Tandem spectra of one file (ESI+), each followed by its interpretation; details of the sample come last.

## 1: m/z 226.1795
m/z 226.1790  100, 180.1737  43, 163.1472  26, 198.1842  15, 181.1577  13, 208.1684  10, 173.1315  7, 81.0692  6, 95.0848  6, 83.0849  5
Ion formula C13H24NO2+; adduct and structure open. tR 384 s.
Peak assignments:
  81.0692 C6H9+
  83.0849 C6H11+
  95.0848 C7H11+
  163.1472 C12H19+
  173.1315 C13H17+
  180.1737 C12H22N+
  181.1577 C12H21O+
  198.1842 C12H24NO+
  208.1684 C13H22NO+
  226.1790 precursor

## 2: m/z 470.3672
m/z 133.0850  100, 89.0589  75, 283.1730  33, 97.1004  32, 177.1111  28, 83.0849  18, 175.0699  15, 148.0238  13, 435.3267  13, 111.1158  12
C23H52NO8+; most likely C23H48O8 as [M+NH4]+. No structure assigned. tR 446 s.
Possible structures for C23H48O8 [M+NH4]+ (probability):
  CCCCCCCCCC(O)COCCOCCOCCOCCOCCOCCO 0.26
  OCCCCCCCCCCCOCCOCCOCCOCCOCCOCCO (in silico) 0.09
  something else 0.65
Peak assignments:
  83.0849 C6H11+
  89.0589 C4H9O2+
  97.1004 C7H13+
  111.1158 C8H15+
  133.0850 C6H13O3+
  177.1111 C8H17O4+
  283.1730 C12H27O7+

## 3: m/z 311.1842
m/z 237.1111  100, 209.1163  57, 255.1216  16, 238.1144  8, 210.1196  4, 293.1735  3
C17H27O5+; most likely C17H26O5 as [M+H]+. No structure assigned. tR 483 s.
Peak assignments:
  209.1163 C12H17O3+
  237.1111 C13H17O4+
  255.1216 C13H19O5+

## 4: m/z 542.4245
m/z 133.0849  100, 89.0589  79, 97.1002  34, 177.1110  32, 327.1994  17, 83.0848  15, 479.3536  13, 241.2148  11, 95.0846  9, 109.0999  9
C27H60NO9+; most likely C27H56O9 as [M+NH4]+. No structure assigned. tR 444 s.
Peak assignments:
  83.0848 C6H11+
  89.0589 C4H9O2+
  95.0846 C7H11+
  97.1002 C7H13+
  109.0999 C8H13+
  133.0849 C6H13O3+
  177.1110 C8H17O4+
  241.2148 C15H29O2+
  327.1994 C14H31O8+
  479.3536 C25H51O8+

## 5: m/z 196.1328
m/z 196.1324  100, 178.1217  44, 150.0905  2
Ion formula C11H18NO2+; adduct and structure open. tR 319 s.
Peak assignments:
  178.1217 C11H16NO+
  196.1324 precursor

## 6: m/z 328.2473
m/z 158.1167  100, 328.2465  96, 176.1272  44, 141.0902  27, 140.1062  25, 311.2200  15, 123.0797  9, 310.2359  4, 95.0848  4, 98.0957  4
C18H33NO4, [M+H]+: CC(C)CC1NC(=O)CCCCCCCC(C)OC(=O)CC1O or an isomer (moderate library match). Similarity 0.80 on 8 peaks. tR 399 s.
Peak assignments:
  123.0797 C8H11O+
  140.1062 C8H14NO+
  158.1167 C8H16NO2+
  176.1272 C8H18NO3+
  310.2359 C18H32NO3+
  328.2465 precursor

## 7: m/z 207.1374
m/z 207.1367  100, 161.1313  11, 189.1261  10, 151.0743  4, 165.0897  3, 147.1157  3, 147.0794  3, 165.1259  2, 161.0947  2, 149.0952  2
Ion formula C13H19O2+; adduct and structure open. tR 388 s.
Peak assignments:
  147.0794 C10H11O+
  147.1157 C11H15+
  149.0952 C10H13O+
  151.0743 C9H11O2+
  161.0947 C11H13O+
  161.1313 C12H17+
  165.0897 C10H13O2+
  165.1259 C11H17O+
  189.1261 C13H17O+
  207.1367 precursor

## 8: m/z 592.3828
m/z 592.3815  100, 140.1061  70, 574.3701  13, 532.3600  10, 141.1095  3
Ion formula C33H54NO8+; adduct and structure open. tR 360 s.
Peak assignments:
  140.1061 C8H14NO+
  532.3600 C31H50NO6+
  574.3701 C33H52NO7+
  592.3815 precursor

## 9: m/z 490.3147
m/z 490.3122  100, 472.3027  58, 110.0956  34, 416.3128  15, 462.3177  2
Ion formula C28H44NO6+; adduct and structure open. tR 364 s.
Possible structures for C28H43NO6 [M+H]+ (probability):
  Borrelidin, CC1CC(C)CC(C)C(O)C(C#N)=CC=CCC(C2CCCC2C(=O)O)OC(=O)CC(O)C(C)C1 0.14
  something else 0.86
Peak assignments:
  110.0956 C7H12N+
  416.3128 C26H42NO3+
  462.3177 C27H44NO5+
  472.3027 C28H42NO5+
  490.3122 precursor

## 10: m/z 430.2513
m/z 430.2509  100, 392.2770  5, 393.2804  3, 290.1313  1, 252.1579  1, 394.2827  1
Not annotated. tR 352 s.

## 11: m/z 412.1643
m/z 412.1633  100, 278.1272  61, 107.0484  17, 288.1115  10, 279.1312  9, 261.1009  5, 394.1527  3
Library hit: Coelenteramide; C25H21N3O3; [M+H]+; O=C(Cc1ccc(O)cc1)Nc1ncc(-c2ccc(O)cc2)nc1Cc1ccccc1. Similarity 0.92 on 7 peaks. tR 411 s.
Peak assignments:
  107.0484 C7H7O+ hydroxybenzyl
  261.1009 C17H13N2O+ from *c1ncc(-c2ccc(O)cc2)nc1Cc1ccccc1
  278.1272 C17H16N3O+ from *Nc1ncc(-c2ccc(O)cc2)nc1Cc1ccccc1
  288.1115 C18H14N3O+
  394.1527 C25H20N3O2+
  412.1633 precursor

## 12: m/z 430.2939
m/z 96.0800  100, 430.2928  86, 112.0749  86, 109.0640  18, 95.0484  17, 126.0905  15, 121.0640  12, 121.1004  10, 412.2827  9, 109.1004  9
Ion formula C26H40NO4+; adduct and structure open. tR 416 s.
Peak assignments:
  95.0484 C6H7O+
  96.0800 C6H10N+
  109.0640 C7H9O+
  109.1004 C8H13+
  112.0749 C6H10NO+
  121.0640 C8H9O+
  121.1004 C9H13+
  126.0905 C7H12NO+
  412.2827 C26H38NO3+
  430.2928 precursor

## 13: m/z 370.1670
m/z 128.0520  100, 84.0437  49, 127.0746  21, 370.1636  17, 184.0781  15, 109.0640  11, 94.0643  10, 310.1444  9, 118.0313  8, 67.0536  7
C18H28NO5S+; most likely C18H27NO5S as [M+H]+. No structure assigned. tR 317 s.
Peak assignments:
  67.0536 C5H7+
  84.0437 C4H6NO+
  94.0643 C6H8N+
  109.0640 C7H9O+
  118.0313 C4H8NOS+
  127.0746 C7H11O2+
  128.0520 C6H10NS+
  184.0781 C9H14NOS+
  310.1444 C16H24NO3S+
  370.1636 precursor

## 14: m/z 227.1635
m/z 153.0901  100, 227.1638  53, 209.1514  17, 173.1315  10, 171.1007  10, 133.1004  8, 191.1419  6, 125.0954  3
Ion formula C13H23O3+; adduct and structure open. tR 427 s.
Peak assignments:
  133.1004 C10H13+
  153.0901 C9H13O2+
  171.1007 C9H15O3+
  173.1315 C13H17+
  191.1419 C13H19O+
  209.1514 C13H21O2+
  227.1638 precursor

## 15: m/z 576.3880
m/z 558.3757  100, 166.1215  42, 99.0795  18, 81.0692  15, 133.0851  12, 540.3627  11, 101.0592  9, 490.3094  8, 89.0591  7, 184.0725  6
Tentative composition C33H54NO7+. tR 361 s.
Peak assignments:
  81.0692 C6H9+
  99.0795 C6H11O+
  101.0592 C5H9O2+
  166.1215 C10H16NO+
  558.3757 C33H52NO6+

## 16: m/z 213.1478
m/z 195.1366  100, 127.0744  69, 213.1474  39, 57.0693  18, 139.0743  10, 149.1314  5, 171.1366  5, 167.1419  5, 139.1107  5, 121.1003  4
Ion formula C12H21O3+; adduct and structure open. tR 457 s.
Peak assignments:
  57.0693 C4H9+
  121.1003 C9H13+
  127.0744 C7H11O2+
  139.0743 C8H11O2+
  139.1107 C9H15O+
  149.1314 C11H17+
  167.1419 C11H19O+
  171.1366 C10H19O2+
  195.1366 C12H19O2+
  213.1474 precursor

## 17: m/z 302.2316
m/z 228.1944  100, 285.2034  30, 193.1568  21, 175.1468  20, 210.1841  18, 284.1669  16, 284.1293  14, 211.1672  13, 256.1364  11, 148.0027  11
Ion formula C16H32NO4+; adduct and structure open. tR 392 s.
Peak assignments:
  175.1468 C13H19+
  193.1568 C13H21O+
  210.1841 C13H24NO+
  211.1672 C13H23O2+
  228.1944 C13H26NO2+
  285.2034 C16H29O4+

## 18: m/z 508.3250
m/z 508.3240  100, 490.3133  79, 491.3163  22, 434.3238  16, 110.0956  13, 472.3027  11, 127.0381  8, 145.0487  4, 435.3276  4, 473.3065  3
Ion formula C28H46NO7+; adduct and structure open. tR 326 s.
Peak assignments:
  110.0956 C7H12N+
  127.0381 C6H7O3+
  145.0487 C6H9O4+
  434.3238 C26H44NO4+
  472.3027 C28H42NO5+
  490.3133 C28H44NO6+
  508.3240 precursor

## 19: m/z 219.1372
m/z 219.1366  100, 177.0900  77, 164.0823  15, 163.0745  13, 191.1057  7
Ion formula C14H19O2+; adduct and structure open. tR 364 s.
Peak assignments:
  163.0745 C10H11O2+
  164.0823 C10H12O2+•
  177.0900 C11H13O2+
  191.1057 C12H15O2+
  219.1366 precursor

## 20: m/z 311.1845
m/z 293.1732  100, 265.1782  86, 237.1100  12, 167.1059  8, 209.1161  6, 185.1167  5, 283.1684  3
Tentative composition C17H27O5+. tR 443 s.
Peak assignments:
  167.1059 C10H15O2+
  185.1167 C10H17O3+
  209.1161 C12H17O3+
  237.1100 C13H17O4+
  265.1782 C16H25O3+
  293.1732 C17H25O4+

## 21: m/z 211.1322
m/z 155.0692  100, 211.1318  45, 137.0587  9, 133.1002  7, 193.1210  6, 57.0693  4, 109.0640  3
C12H19O3+; most likely C12H18O3 as [M+H]+. No structure assigned. tR 349 s.
Peak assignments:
  133.1002 C10H13+
  137.0587 C8H9O2+
  155.0692 C8H11O3+
  193.1210 C12H17O2+
  211.1318 precursor

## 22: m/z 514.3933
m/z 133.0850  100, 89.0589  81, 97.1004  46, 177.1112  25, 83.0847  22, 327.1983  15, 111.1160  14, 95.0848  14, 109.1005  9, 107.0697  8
C25H56NO9+; most likely C25H52O9 as [M+NH4]+. No structure assigned. tR 457 s.
Possible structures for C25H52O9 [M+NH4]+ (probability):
  CCCCCCCCCC(O)COCCOCCOCCOCCOCCOCCOCCO 0.19
  OCCCCCCCCCCCOCCOCCOCCOCCOCCOCCOCCO (in silico) 0.15
  something else 0.66
Peak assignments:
  83.0847 C6H11+
  89.0589 C4H9O2+
  95.0848 C7H11+
  97.1004 C7H13+
  107.0697 C4H11O3+
  109.1005 C8H13+
  111.1160 C8H15+
  133.0850 C6H13O3+
  177.1112 C8H17O4+
  327.1983 C14H31O8+

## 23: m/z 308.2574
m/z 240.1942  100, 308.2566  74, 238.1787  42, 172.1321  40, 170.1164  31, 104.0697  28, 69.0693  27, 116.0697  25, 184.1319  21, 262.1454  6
Ion formula C19H34NO2+; adduct and structure open. tR 354 s.
Peak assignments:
  69.0693 C5H9+
  104.0697 C4H10NO2+
  116.0697 C5H10NO2+
  170.1164 C9H16NO2+
  172.1321 C9H18NO2+
  184.1319 C10H18NO2+
  238.1787 C14H24NO2+
  240.1942 C14H26NO2+
  308.2566 precursor

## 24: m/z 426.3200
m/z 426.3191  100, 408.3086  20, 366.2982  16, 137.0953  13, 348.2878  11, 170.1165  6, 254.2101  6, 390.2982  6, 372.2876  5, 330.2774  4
C24H44NO5+; most likely C24H43NO5 as [M+H]+. No structure assigned. tR 402 s.
Peak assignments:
  137.0953 C9H13O+
  170.1165 C9H16NO2+
  254.2101 C15H28NO2+
  330.2774 C22H36NO+
  348.2878 C22H38NO2+
  366.2982 C22H40NO3+
  372.2876 C24H38NO2+
  390.2982 C24H40NO3+
  408.3086 C24H42NO4+
  426.3191 precursor

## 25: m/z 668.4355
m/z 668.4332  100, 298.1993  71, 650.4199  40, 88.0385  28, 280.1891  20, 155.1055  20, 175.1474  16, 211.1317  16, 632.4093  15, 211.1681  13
Ion formula C36H62NO10+; adduct and structure open. tR 429 s.
Peak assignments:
  88.0385 C3H6NO2+
  155.1055 C9H15O2+
  175.1474 C13H19+
  211.1317 C12H19O3+
  211.1681 C13H23O2+
  280.1891 C16H26NO3+
  298.1993 C16H28NO4+
  650.4199 C36H60NO9+
  668.4332 precursor

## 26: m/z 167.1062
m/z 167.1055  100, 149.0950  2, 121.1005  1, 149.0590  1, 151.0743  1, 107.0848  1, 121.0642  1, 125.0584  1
C10H15O2+; most likely C10H14O2 as [M+H]+. No structure assigned. tR 393 s.
Possible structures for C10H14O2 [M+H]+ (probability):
  4-oxatricyclo[6.2.1.02,7]undec-9-en-5-ol, OC1CC2C3C=CC(C3)C2CO1 0.12
  C=C(C)C1CC(=O)C2(C)OC2C1 0.05
  4-oxatricyclo[5.2.2.02,6]undec-8-en-3-ol, OC1OCC2C3C=CC(CC3)C12 0.04
  something else 0.79
Peak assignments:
  107.0848 C8H11+
  121.0642 C8H9O+
  121.1005 C9H13+
  125.0584 C7H9O2+
  149.0950 C10H13O+
  151.0743 C9H11O2+
  167.1055 precursor

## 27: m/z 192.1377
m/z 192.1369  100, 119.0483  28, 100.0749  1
Ion formula C12H18NO+; adduct and structure open. tR 414 s.
Peak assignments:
  100.0749 C5H10NO+
  119.0483 C8H7O+
  192.1369 precursor

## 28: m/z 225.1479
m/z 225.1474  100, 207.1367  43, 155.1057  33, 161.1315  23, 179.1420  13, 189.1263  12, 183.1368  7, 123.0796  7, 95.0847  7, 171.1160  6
C13H21O3+; most likely C13H20O3 as [M+H]+. No structure assigned. tR 405 s.
Peak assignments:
  95.0847 C7H11+
  123.0796 C8H11O+
  155.1057 C9H15O2+
  161.1315 C12H17+
  171.1160 C13H15+
  179.1420 C12H19O+
  183.1368 C11H19O2+
  189.1263 C13H17O+
  207.1367 C13H19O2+
  225.1474 precursor

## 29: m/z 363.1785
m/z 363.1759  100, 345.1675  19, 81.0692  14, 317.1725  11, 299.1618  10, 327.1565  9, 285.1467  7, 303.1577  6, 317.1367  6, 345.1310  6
C20H27O6+; most likely C20H26O6 as [M+H]+. No structure assigned. tR 344 s.
Peak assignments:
  81.0692 C6H9+
  285.1467 C18H21O3+
  299.1618 C19H23O3+
  303.1577 C18H23O4+
  317.1367 C18H21O5+
  317.1725 C19H25O4+
  327.1565 C20H23O4+
  345.1675 C20H25O5+
  363.1759 precursor

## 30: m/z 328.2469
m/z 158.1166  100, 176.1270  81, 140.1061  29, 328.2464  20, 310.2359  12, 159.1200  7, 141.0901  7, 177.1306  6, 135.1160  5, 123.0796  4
[M+H]+ of C18H33NO4; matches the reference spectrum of CC(C)CC1NC(=O)CCCCCCCC(C)OC(=O)CC1O. tR 470 s.
Peak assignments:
  123.0796 C8H11O+
  135.1160 C10H15+
  140.1061 C8H14NO+
  158.1166 C8H16NO2+
  176.1270 C8H18NO3+
  310.2359 C18H32NO3+
  328.2464 precursor

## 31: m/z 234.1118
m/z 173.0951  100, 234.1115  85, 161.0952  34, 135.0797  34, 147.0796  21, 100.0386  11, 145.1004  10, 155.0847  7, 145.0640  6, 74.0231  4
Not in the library, but it fragments like Metaxalone (Cc1cc(C)cc(OCC2CNC(=O)O2)c1) offset by +12.0000 = +C. Formula C13H15NO3, [M+H]+. The scaffold is a hypothesis. tR 420 s.
Peak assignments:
  74.0231 C2H4NO2+
  100.0386 C4H6NO2+
  135.0797 C9H11O+
  145.0640 C10H9O+
  145.1004 C11H13+
  147.0796 C10H11O+
  155.0847 C12H11+
  161.0952 C11H13O+
  173.0951 C12H13O+
  234.1115 precursor

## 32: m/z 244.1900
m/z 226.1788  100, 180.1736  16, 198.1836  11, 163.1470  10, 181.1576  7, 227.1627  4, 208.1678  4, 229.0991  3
C13H26NO3+; most likely C13H25NO3 as [M+H]+. No structure assigned. tR 385 s.
Possible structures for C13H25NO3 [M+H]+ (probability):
  13-amino-13-oxotridecanoic acid, NC(=O)CCCCCCCCCCCC(=O)O (in silico) 0.21
  something else 0.79
Peak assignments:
  163.1470 C12H19+
  180.1736 C12H22N+
  181.1576 C12H21O+
  198.1836 C12H24NO+
  208.1678 C13H22NO+
  226.1788 C13H24NO2+
  227.1627 C13H23O3+

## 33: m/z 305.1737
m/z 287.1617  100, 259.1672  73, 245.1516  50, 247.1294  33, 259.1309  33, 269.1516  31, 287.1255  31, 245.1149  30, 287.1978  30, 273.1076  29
Ion formula C18H25O4+; adduct and structure open. tR 408 s.
Peak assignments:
  245.1149 C15H17O3+
  245.1516 C16H21O2+
  259.1309 C16H19O3+
  259.1672 C17H23O2+
  269.1516 C18H21O2+
  287.1617 C18H23O3+

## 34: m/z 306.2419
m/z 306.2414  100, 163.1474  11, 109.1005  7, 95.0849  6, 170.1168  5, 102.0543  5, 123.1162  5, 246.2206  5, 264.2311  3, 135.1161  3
Ion formula C19H32NO2+; adduct and structure open. tR 331 s.
Peak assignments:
  95.0849 C7H11+
  102.0543 C4H8NO2+
  109.1005 C8H13+
  123.1162 C9H15+
  135.1161 C10H15+
  163.1474 C12H19+
  170.1168 C9H16NO2+
  246.2206 C17H28N+
  264.2311 C17H30NO+
  306.2414 precursor

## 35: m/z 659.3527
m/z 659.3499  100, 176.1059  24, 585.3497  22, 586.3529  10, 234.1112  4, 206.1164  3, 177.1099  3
No confident match or formula. tR 314 s.

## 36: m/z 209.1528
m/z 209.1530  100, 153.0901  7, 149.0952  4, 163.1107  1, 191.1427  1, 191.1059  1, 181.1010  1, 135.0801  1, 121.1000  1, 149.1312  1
Ion formula C13H21O2+; adduct and structure open. tR 387 s.
Peak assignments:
  121.1000 C9H13+
  135.0801 C9H11O+
  149.0952 C10H13O+
  149.1312 C11H17+
  153.0901 C9H13O2+
  163.1107 C11H15O+
  191.1427 C13H19O+
  209.1530 precursor

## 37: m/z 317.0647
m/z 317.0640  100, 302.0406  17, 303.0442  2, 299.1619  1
Ion formula C16H13O7+; adduct and structure open. tR 336 s.
Peak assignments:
  302.0406 C15H10O7+•
  317.0640 precursor

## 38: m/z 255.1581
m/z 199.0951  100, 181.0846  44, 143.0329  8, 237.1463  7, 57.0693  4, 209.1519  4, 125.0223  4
Ion formula C14H23O4+; adduct and structure open. tR 470 s.
Peak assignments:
  57.0693 C4H9+
  143.0329 C6H7O4+
  181.0846 C10H13O3+
  199.0951 C10H15O4+
  237.1463 C14H21O3+

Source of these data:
Source given for the study: environmental samples
Mass spectrometer: LTQ Orbitrap Elite
Sample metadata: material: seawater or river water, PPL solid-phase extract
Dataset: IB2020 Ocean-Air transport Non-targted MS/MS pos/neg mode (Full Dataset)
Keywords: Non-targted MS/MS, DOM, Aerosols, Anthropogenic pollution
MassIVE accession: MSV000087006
